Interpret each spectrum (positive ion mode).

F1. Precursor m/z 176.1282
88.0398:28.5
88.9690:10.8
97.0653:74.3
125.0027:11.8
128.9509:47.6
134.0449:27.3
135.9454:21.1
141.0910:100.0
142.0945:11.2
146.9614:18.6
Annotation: Composition C8H18NO3+; not identified further. Confidence 1.00. tR 1.2 min.
Peak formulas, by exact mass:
97.0653 C6H9O+ (loss of C2H9NO2)
141.0910 C8H13O2+ (loss of H2O + NH3)

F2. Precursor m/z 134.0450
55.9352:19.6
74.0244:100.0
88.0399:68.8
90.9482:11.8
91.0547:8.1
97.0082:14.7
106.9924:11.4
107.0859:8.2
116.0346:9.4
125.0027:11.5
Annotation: C4H7NO4, seen as [M+H]+; assigned to Aspartic acid, NC(CC(=O)O)C(=O)O. Likely class: Carboxylic acids and derivatives. Confidence 0.95. tR 1.3 min.
Peak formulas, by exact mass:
74.0244 C2H4NO2+ (loss of C2H4O2)
88.0399 C3H6NO2+ (loss of CH2O2)
116.0346 C4H6NO3+ (loss of H2O)
Structure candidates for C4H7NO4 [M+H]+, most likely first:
Aspartic acid, NC(CC(=O)O)C(=O)O, p=95%
other, p=5%

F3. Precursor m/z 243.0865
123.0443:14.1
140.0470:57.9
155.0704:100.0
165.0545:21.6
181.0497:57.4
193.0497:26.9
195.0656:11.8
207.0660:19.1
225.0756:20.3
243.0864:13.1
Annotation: Ion C11H15O6+, likely [M+H]+ of C11H14O6; structure open. Likely class: Organooxygen compounds. Confidence 0.99. tR 1.3 min.
Peak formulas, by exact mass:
123.0443 C7H7O2+
140.0470 C7H8O3+•
155.0704 C8H11O3+ (loss of C3H4O3)
165.0545 C9H9O3+ (loss of C2H6O3)
181.0497 C9H9O4+ (loss of C2H6O2)
193.0497 C10H9O4+ (loss of CH6O2)
195.0656 C10H11O4+ (loss of CH4O2)
207.0660 C11H11O4+ (loss of 2 H2O)
225.0756 C11H13O5+ (loss of H2O)
243.0864 precursor
Structure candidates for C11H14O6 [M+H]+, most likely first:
2,3-dihydroxy-1-(4-hydroxy-3,5-dimethoxyphenyl)propan-1-one, COc1cc(C(=O)C(O)CO)cc(OC)c1O, p=44%
other, p=56%

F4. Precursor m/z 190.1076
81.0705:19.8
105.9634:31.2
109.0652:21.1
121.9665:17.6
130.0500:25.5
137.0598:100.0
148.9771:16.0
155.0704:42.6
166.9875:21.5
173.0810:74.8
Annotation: Composition C8H16NO4+; not identified further. Confidence 1.00. tR 1.4 min.
Peak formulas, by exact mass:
81.0705 C6H9+
109.0652 C7H9O+ (loss of CH7NO3)
137.0598 C8H9O2+ (loss of 2 H2O + NH3)
155.0704 C8H11O3+ (loss of H2O + NH3)
173.0810 C8H13O4+ (loss of NH3)

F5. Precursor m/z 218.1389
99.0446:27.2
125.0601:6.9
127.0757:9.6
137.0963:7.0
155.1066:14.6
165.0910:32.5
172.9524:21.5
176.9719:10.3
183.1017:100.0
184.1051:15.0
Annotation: Ion C10H20NO4+, likely [M+NH4]+ of C10H16O4; structure open. Confidence 0.99. tR 1.6 min.
Peak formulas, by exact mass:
99.0446 C5H7O2+
125.0601 C7H9O2+ (loss of C3H11NO2)
127.0757 C7H11O2+ (loss of C3H9NO2)
137.0963 C9H13O+ (loss of CH7NO3)
155.1066 C9H15O2+ (loss of CH5NO2)
165.0910 C10H13O2+ (loss of 2 H2O + NH3)
183.1017 C10H15O3+ (loss of H2O + NH3)
Structure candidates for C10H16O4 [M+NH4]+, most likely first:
6,9-dioxo-decanoic acid, CC(=O)CCC(=O)CCCCC(=O)O, p=29%
other, p=71%

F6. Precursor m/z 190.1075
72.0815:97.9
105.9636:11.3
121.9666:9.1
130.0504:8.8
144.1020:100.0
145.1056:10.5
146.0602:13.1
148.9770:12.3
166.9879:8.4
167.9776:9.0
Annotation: Composition C8H16NO4+; not identified further. Likely class: Carboxylic acids and derivatives. Confidence 1.00. tR 1.9 min.
Peak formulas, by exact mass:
72.0815 C4H10N+
130.0504 C5H8NO3+ (loss of C3H8O)
144.1020 C7H14NO2+ (loss of CH2O2)

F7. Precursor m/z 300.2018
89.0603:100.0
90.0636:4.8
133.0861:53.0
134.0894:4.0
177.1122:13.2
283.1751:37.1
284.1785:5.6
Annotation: C12H26O7, seen as [M+NH4]+; assigned to Hexaethylene glycol, OCCOCCOCCOCCOCCOCCO. Likely class: Organooxygen compounds. Confidence 0.94. tR 1.9 min.
Peak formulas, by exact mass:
89.0603 C4H9O2+
133.0861 C6H13O3+
283.1751 C12H27O7+ (loss of NH3)
Structure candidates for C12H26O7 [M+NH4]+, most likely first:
Hexaethylene glycol, OCCOCCOCCOCCOCCOCCO, p=94%
other, p=6%

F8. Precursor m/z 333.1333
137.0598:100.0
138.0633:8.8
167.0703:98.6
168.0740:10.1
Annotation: Composition C18H21O6+; not identified further. Confidence 1.00. tR 2.0 min.
Peak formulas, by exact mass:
137.0598 C8H9O2+
167.0703 C9H11O3+

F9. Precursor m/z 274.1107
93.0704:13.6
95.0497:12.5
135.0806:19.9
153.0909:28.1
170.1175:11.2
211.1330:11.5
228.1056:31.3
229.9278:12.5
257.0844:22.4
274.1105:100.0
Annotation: Composition C12H20NO4S+; not identified further. Likely class: Carboxylic acids and derivatives. Confidence 0.99. tR 2.1 min.
Peak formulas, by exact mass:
93.0704 C7H9+
95.0497 C6H7O+
135.0806 C9H11O+
153.0909 C9H13O2+
170.1175 C9H16NO2+
211.1330 C12H19O3+ (loss of HNOS)
228.1056 C11H18NO2S+ (loss of CH2O2)
257.0844 C12H17O4S+ (loss of NH3)
274.1105 precursor

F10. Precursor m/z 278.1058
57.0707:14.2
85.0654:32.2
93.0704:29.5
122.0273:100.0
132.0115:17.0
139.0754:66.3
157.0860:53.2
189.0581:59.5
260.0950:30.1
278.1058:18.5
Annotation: Ion C11H20NO5S+, likely [M+H]+ of C11H19NO5S; structure open. Likely class: Carboxylic acids and derivatives. Confidence 0.98. tR 2.2 min.
Peak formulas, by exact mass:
57.0707 C4H9+
85.0654 C5H9O+
93.0704 C7H9+
122.0273 C3H8NO2S+
132.0115 C4H6NO2S+
139.0754 C8H11O2+
157.0860 C8H13O3+
189.0581 C8H13O3S+ (loss of C3H7NO2)
260.0950 C11H18NO4S+ (loss of H2O)
278.1058 precursor

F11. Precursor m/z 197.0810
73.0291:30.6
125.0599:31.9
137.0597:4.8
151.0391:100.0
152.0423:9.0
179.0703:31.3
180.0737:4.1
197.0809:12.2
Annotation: Ion C10H13O4+, likely [M+H]+ of C10H12O4; structure open. Likely class: Organooxygen compounds. Confidence 1.00. tR 2.2 min.
Peak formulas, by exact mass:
73.0291 C3H5O2+
125.0599 C7H9O2+ (loss of C3H4O2)
137.0597 C8H9O2+ (loss of C2H4O2)
151.0391 C8H7O3+ (loss of C2H6O)
179.0703 C10H11O3+ (loss of H2O)
197.0809 precursor
Structure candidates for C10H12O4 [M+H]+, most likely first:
beta-Hydroxypropiovanillone, COc1cc(C(=O)CCO)ccc1O, p=12%
other, p=88%

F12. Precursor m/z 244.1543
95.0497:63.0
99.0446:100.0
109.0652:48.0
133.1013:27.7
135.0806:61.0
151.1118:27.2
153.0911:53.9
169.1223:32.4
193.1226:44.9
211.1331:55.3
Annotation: Composition C12H22NO4+; not identified further. Confidence 0.99. tR 2.2 min.
Peak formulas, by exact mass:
95.0497 C6H7O+
99.0446 C5H7O2+
109.0652 C7H9O+
133.1013 C10H13+
135.0806 C9H11O+
151.1118 C10H15O+ (loss of C2H7NO3)
153.0911 C9H13O2+ (loss of C3H9NO2)
169.1223 C10H17O2+ (loss of C2H5NO2)

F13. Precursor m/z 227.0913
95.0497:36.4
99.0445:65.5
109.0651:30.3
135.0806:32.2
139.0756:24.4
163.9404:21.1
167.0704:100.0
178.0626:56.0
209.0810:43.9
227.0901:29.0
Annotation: Ion C11H15O5+, likely [M+H]+ of C11H14O5; structure open. Confidence 0.83. tR 2.2 min.
Peak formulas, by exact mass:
95.0497 C6H7O+
99.0445 C5H7O2+
109.0651 C7H9O+
135.0806 C9H11O+ (loss of C2H4O4)
139.0756 C8H11O2+ (loss of C3H4O3)
167.0704 C9H11O3+ (loss of C2H4O2)
178.0626 C10H10O3+•
209.0810 C11H13O4+ (loss of H2O)
227.0901 precursor

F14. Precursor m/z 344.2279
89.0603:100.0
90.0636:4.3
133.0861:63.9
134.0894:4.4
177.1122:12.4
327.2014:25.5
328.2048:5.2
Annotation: C14H30O8, seen as [M+NH4]+; assigned to heptaethylene glycol, OCCOCCOCCOCCOCCOCCOCCO. Likely class: Organooxygen compounds. Confidence 0.96. tR 2.2 min.
Peak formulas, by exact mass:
89.0603 C4H9O2+
133.0861 C6H13O3+
177.1122 C8H17O4+
327.2014 C14H31O8+ (loss of NH3)
Structure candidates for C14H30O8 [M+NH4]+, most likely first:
heptaethylene glycol, OCCOCCOCCOCCOCCOCCOCCO, p=96%
other, p=4%

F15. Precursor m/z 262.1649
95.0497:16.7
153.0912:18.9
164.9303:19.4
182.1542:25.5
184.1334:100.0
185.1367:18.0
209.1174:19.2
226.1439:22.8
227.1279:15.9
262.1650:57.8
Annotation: Ion C12H24NO5+, likely [M+H]+ of C12H23NO5; structure open. Confidence 0.72. tR 2.2 min.
Peak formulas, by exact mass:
95.0497 C6H7O+
153.0912 C9H13O2+
182.1542 C11H20NO+ (loss of CH4O4)
184.1334 C10H18NO2+ (loss of C2H6O3)
209.1174 C12H17O3+ (loss of 2 H2O + NH3)
226.1439 C12H20NO3+ (loss of 2 H2O)
227.1279 C12H19O4+ (loss of H2O + NH3)
262.1650 precursor

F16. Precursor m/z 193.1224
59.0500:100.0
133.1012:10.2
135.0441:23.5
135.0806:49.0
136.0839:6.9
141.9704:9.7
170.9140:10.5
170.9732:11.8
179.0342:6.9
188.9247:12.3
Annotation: Composition C12H17O2+; not identified further. Confidence 1.00. tR 2.2 min.
Peak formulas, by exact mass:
59.0500 C3H7O+
133.1012 C10H13+ (loss of C2H4O2)
135.0441 C8H7O2+ (loss of C4H10)
135.0806 C9H11O+ (loss of C3H6O)
Structure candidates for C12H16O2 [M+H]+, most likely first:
4-Methyl-2-(1-phenylethyl)-1,3-dioxolane, CC1COC(C(C)c2ccccc2)O1, p=19%
other, p=81%

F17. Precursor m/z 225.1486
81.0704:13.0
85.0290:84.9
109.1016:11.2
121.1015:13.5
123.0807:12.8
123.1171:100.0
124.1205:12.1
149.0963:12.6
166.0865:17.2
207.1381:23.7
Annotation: Composition C13H21O3+; not identified further. Confidence 1.00. tR 2.3 min.
Peak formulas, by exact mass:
81.0704 C6H9+
85.0290 C4H5O2+
109.1016 C8H13+
121.1015 C9H13+
123.0807 C8H11O+
123.1171 C9H15+
149.0963 C10H13O+ (loss of C3H8O2)
207.1381 C13H19O2+ (loss of H2O)

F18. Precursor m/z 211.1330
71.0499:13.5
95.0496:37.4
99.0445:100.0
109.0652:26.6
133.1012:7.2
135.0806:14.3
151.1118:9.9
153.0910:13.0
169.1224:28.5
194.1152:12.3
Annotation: Composition C12H19O3+; not identified further. Confidence 1.00. tR 2.3 min.
Peak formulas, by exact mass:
71.0499 C4H7O+
95.0496 C6H7O+
99.0445 C5H7O2+
109.0652 C7H9O+
133.1012 C10H13+ (loss of C2H6O3)
135.0806 C9H11O+ (loss of C3H8O2)
151.1118 C10H15O+ (loss of C2H4O2)
153.0910 C9H13O2+ (loss of C3H6O)
169.1224 C10H17O2+ (loss of C2H2O)

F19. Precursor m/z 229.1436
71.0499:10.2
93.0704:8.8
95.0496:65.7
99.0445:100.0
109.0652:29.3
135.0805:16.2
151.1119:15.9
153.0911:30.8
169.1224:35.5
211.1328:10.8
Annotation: Ion C12H21O4+, likely [M+H]+ of C12H20O4; structure open. Confidence 0.96. tR 2.3 min.
Peak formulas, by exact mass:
71.0499 C4H7O+
93.0704 C7H9+
95.0496 C6H7O+
99.0445 C5H7O2+
109.0652 C7H9O+
135.0805 C9H11O+ (loss of C3H10O3)
151.1119 C10H15O+ (loss of C2H6O3)
153.0911 C9H13O2+ (loss of C3H8O2)
169.1224 C10H17O2+ (loss of C2H4O2)
211.1328 C12H19O3+ (loss of H2O)

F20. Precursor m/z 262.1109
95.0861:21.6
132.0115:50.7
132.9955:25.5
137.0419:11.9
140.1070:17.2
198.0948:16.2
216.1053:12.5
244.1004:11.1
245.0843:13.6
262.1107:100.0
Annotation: Ion C11H20NO4S+, likely [M+H]+ of C11H19NO4S; structure open. Likely class: Carboxylic acids and derivatives. Confidence 0.91. tR 2.4 min.
Peak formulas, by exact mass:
95.0861 C7H11+
132.0115 C4H6NO2S+
132.9955 C4H5O3S+
137.0419 C8H9S+
140.1070 C8H14NO+
198.0948 C10H16NOS+ (loss of CH2O2 + H2O)
216.1053 C10H18NO2S+ (loss of CH2O2)
244.1004 C11H18NO3S+ (loss of H2O)
245.0843 C11H17O4S+ (loss of NH3)
262.1107 precursor
Structure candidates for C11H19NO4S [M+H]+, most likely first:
O=C(O)CCCCCCC1NC(C(=O)O)CS1 (in silico), p=18%
other, p=82%

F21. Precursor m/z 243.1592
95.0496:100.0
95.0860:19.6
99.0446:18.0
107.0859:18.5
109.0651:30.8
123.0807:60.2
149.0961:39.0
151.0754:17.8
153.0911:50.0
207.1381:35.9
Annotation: Composition C13H23O4+; not identified further. Confidence 1.00. tR 2.4 min.
Peak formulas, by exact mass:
95.0496 C6H7O+
95.0860 C7H11+
99.0446 C5H7O2+
107.0859 C8H11+
109.0651 C7H9O+
123.0807 C8H11O+
149.0961 C10H13O+ (loss of C3H10O3)
153.0911 C9H13O2+ (loss of C4H10O2)
207.1381 C13H19O2+ (loss of 2 H2O)

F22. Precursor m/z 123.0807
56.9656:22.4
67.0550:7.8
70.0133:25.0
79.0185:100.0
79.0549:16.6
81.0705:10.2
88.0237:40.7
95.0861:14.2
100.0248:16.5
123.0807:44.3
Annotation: Ion C8H11O+, likely [M+H]+ of C8H10O; structure open. Confidence 0.98. tR 2.4 min.
Peak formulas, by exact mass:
67.0550 C5H7+ (loss of C3H4O)
79.0185 C5H3O+ (loss of C3H8)
79.0549 C6H7+ (loss of C2H4O)
81.0705 C6H9+ (loss of C2H2O)
95.0861 C7H11+ (loss of CO)
123.0807 precursor

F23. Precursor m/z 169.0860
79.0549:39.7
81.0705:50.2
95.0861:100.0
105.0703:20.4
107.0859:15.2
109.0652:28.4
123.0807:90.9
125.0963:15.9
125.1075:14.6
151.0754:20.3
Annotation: Composition C9H13O3+; not identified further. Confidence 1.00. tR 2.4 min.
Peak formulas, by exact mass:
79.0549 C6H7+ (loss of C3H6O3)
81.0705 C6H9+ (loss of C3H4O3)
95.0861 C7H11+ (loss of C2H2O3)
105.0703 C8H9+ (loss of CH2O2 + H2O)
107.0859 C8H11+ (loss of CH2O3)
109.0652 C7H9O+ (loss of C2H4O2)
123.0807 C8H11O+ (loss of CH2O2)
125.0963 C8H13O+ (loss of CO2)
151.0754 C9H11O2+ (loss of H2O)

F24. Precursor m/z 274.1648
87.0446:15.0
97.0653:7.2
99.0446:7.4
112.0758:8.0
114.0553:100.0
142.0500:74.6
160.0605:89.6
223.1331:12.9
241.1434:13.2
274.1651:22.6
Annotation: Ion C13H24NO5+, likely [M+H]+ of C13H23NO5; structure open. Likely class: Carboxylic acids and derivatives. Confidence 0.95. tR 2.5 min.
Peak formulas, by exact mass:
87.0446 C4H7O2+
97.0653 C6H9O+
99.0446 C5H7O2+
112.0758 C6H10NO+
114.0553 C5H8NO2+
142.0500 C6H8NO3+
160.0605 C6H10NO4+
274.1651 precursor
Structure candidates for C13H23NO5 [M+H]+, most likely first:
CCCCCC(=O)CC(NCCCC(=O)O)C(=O)O (in silico), p=21%
other, p=79%

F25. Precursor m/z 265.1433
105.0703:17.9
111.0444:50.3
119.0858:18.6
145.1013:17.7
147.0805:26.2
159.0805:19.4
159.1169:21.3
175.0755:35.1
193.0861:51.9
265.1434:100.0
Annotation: Composition C15H21O4+; not identified further. Confidence 1.00. tR 2.5 min.
Peak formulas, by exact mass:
105.0703 C8H9+
111.0444 C6H7O2+
119.0858 C9H11+
145.1013 C11H13+
147.0805 C10H11O+
159.0805 C11H11O+
159.1169 C12H15+
175.0755 C11H11O2+ (loss of C4H10O2)
193.0861 C11H13O3+ (loss of C4H8O)
265.1434 precursor

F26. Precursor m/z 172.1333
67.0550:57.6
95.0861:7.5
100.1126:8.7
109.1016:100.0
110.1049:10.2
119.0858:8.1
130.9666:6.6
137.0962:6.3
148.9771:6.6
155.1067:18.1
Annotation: Ion C9H18NO2+, likely [M+NH4]+ of C9H14O2; structure open. Confidence 0.95. tR 2.5 min.
Peak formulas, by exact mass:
67.0550 C5H7+
95.0861 C7H11+ (loss of C2H7NO2)
109.1016 C8H13+ (loss of CH5NO2)
119.0858 C9H11+ (loss of 2 H2O + NH3)
137.0962 C9H13O+ (loss of H2O + NH3)
155.1067 C9H15O2+ (loss of NH3)

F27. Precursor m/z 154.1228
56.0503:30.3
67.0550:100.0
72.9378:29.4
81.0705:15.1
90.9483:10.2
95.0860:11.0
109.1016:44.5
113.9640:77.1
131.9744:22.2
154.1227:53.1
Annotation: Composition C9H16NO+; not identified further. Confidence 0.99. tR 2.6 min.
Peak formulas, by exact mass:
56.0503 C3H6N+ (loss of C6H10O)
67.0550 C5H7+ (loss of C4H9NO)
81.0705 C6H9+ (loss of C3H7NO)
95.0860 C7H11+ (loss of C2H5NO)
109.1016 C8H13+ (loss of CH3NO)
154.1227 precursor

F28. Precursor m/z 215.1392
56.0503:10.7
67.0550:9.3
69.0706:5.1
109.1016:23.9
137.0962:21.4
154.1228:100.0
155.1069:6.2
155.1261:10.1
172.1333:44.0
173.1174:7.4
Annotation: Composition C10H19N2O3+; not identified further. Confidence 1.00. tR 2.6 min.
Peak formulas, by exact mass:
56.0503 C3H6N+
67.0550 C5H7+
69.0706 C5H9+
109.1016 C8H13+
137.0962 C9H13O+ (loss of CH6N2O2)
154.1228 C9H16NO+ (loss of CH3NO2)
155.1069 C9H15O2+ (loss of CH4N2O)
172.1333 C9H18NO2+ (loss of HNCO)
173.1174 C9H17O3+ (loss of CH2N2)

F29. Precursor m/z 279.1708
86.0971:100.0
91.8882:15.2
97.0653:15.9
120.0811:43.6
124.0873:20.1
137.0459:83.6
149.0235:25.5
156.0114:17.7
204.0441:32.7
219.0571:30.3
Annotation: Ion C15H23N2O3+, likely [M+H]+ of C15H22N2O3; structure open. Likely class: Carboxylic acids and derivatives. Confidence 0.94. tR 2.6 min.
Peak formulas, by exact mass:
86.0971 C5H12N+
97.0653 C6H9O+
120.0811 C8H10N+
149.0235 C8H5O3+
Structure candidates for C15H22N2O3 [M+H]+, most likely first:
H-Ile-Phe, CCC(C)C(N)C(=O)NC(Cc1ccccc1)C(=O)O, p=21%
H-Leu-Phe-OH, CC(C)CC(N)C(=O)NC(Cc1ccccc1)C(=O)O, p=8%
other, p=71%

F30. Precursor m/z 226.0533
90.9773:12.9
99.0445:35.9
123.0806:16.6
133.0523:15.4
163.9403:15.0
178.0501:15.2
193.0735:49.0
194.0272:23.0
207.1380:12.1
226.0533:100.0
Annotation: Ion C10H12NO3S+; neutral C10H11NO3S, RDBE 6; structure open. tR 2.6 min.
Peak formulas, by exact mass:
99.0445 C5H7O2+
123.0806 C8H11O+
133.0523 C8H7NO+•
178.0501 C9H8NO3+ (loss of CH4S)
193.0735 C10H11NO3+•
194.0272 C9H8NO2S+ (loss of CH4O)
226.0533 precursor

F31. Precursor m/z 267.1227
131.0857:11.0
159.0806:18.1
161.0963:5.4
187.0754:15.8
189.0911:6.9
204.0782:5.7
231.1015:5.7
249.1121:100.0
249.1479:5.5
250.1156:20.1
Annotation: Ion C14H19O5+, likely [M+H]+ of C14H18O5; structure open. Confidence 0.93. tR 2.6 min.
Peak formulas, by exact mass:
131.0857 C10H11+
159.0806 C11H11O+
161.0963 C11H13O+
187.0754 C12H11O2+ (loss of C2H8O3)
189.0911 C12H13O2+ (loss of C2H6O3)
231.1015 C14H15O3+ (loss of 2 H2O)
249.1121 C14H17O4+ (loss of H2O)

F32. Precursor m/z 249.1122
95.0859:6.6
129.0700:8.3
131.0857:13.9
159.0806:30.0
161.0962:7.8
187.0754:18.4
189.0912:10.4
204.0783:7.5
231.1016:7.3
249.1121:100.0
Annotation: Composition C14H17O4+; not identified further. Confidence 1.00. tR 2.7 min.
Peak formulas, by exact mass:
95.0859 C7H11+
129.0700 C10H9+
131.0857 C10H11+
159.0806 C11H11O+ (loss of C3H6O3)
161.0962 C11H13O+ (loss of C3H4O3)
187.0754 C12H11O2+ (loss of C2H6O2)
189.0912 C12H13O2+ (loss of C2H4O2)
204.0783 C12H12O3+•
231.1016 C14H15O3+ (loss of H2O)
249.1121 precursor

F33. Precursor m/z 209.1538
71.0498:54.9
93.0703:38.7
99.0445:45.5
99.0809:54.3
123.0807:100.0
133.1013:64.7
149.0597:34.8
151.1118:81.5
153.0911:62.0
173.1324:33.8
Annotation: Composition C13H21O2+; not identified further. Confidence 1.00. tR 2.7 min.
Peak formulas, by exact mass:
71.0498 C4H7O+
93.0703 C7H9+
99.0445 C5H7O2+
99.0809 C6H11O+
123.0807 C8H11O+ (loss of C5H10O)
133.1013 C10H13+ (loss of C3H8O2)
151.1118 C10H15O+ (loss of C3H6O)
153.0911 C9H13O2+ (loss of C4H8)
173.1324 C13H17+ (loss of 2 H2O)

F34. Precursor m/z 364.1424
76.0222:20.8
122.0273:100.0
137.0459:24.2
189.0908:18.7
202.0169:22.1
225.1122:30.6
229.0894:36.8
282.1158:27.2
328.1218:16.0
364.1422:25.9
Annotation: Ion C15H26NO7S+, likely [M+H]+ of C15H25NO7S; structure open. Likely class: Carboxylic acids and derivatives. Confidence 0.95. tR 2.7 min.
Peak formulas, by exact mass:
76.0222 C2H6NS+
122.0273 C3H8NO2S+
189.0908 C12H13O2+
202.0169 C7H8NO4S+
225.1122 C12H17O4+
229.0894 C11H17O3S+
282.1158 C14H20NO3S+ (loss of CH6O4)
328.1218 C15H22NO5S+ (loss of 2 H2O)
364.1422 precursor

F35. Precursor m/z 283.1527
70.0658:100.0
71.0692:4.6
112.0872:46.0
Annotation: Unassigned. tR 2.7 min.

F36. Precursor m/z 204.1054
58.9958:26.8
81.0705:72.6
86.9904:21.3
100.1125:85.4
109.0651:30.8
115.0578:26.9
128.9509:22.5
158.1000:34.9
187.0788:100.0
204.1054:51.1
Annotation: Ion C9H18NO2S+, likely [M+H]+ of C9H17NO2S; structure open. Likely class: Carboxylic acids and derivatives. Confidence 0.95. tR 2.8 min.
Peak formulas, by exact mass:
58.9958 C2H3S+
81.0705 C6H9+
86.9904 C3H3OS+
100.1125 C6H14N+
109.0651 C7H9O+ (loss of C2H9NOS)
115.0578 C6H11S+ (loss of C3H7NO2)
158.1000 C8H16NS+ (loss of CH2O2)
187.0788 C9H15O2S+ (loss of NH3)
204.1054 precursor
Structure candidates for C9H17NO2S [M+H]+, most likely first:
2-pentyl-1,3-thiazolidine-4-carboxylic acid, CCCCCC1NC(C(=O)O)CS1, p=27%
2-pentan-2-yl-1,3-thiazolidine-4-carboxylic acid, CCCC(C)C1NC(C(=O)O)CS1, p=12%
CC(C)CCC1NC(C(=O)O)CS1 (in silico), p=4%
CCC(C)CC1NC(C(=O)O)CS1 (in silico), p=3%
other, p=54%

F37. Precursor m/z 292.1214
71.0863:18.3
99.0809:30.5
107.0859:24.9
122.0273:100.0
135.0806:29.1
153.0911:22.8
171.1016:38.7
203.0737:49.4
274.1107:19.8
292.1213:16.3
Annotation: Ion C12H22NO5S+, likely [M+H]+ of C12H21NO5S; structure open. Likely class: Carboxylic acids and derivatives. Confidence 0.99. tR 2.8 min.
Peak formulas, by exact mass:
71.0863 C5H11+
99.0809 C6H11O+
107.0859 C8H11+
122.0273 C3H8NO2S+
135.0806 C9H11O+
153.0911 C9H13O2+
171.1016 C9H15O3+
203.0737 C9H15O3S+ (loss of C3H7NO2)
274.1107 C12H20NO4S+ (loss of H2O)
292.1213 precursor

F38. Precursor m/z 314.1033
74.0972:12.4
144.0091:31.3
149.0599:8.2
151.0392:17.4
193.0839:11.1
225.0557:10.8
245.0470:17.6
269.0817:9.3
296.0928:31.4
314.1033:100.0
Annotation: Ion C12H21NNaO5S+, likely [M+Na]+ of C12H21NO5S; structure open. Likely class: Carboxylic acids and derivatives. Confidence 0.93. tR 2.8 min.
Peak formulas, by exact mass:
74.0972 C4H12N+
149.0599 C9H9O2+
151.0392 C8H7O3+
193.0839 C9H14NaO3+
225.0557 C9H14NaO3S+ (loss of C3H7NO2)
245.0470 C8H14NaO5S+ (loss of C4H7N)
269.0817 C11H18NaO4S+ (loss of CH3NO)
296.0928 C12H19NNaO4S+ (loss of H2O)
314.1033 precursor

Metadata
Sample origin: Homo sapiens
Mass spectrometer: Q Exactive
Study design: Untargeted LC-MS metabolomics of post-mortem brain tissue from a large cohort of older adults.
Material: brain tissue
Dataset: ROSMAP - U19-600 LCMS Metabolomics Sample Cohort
Tags: brain
MassIVE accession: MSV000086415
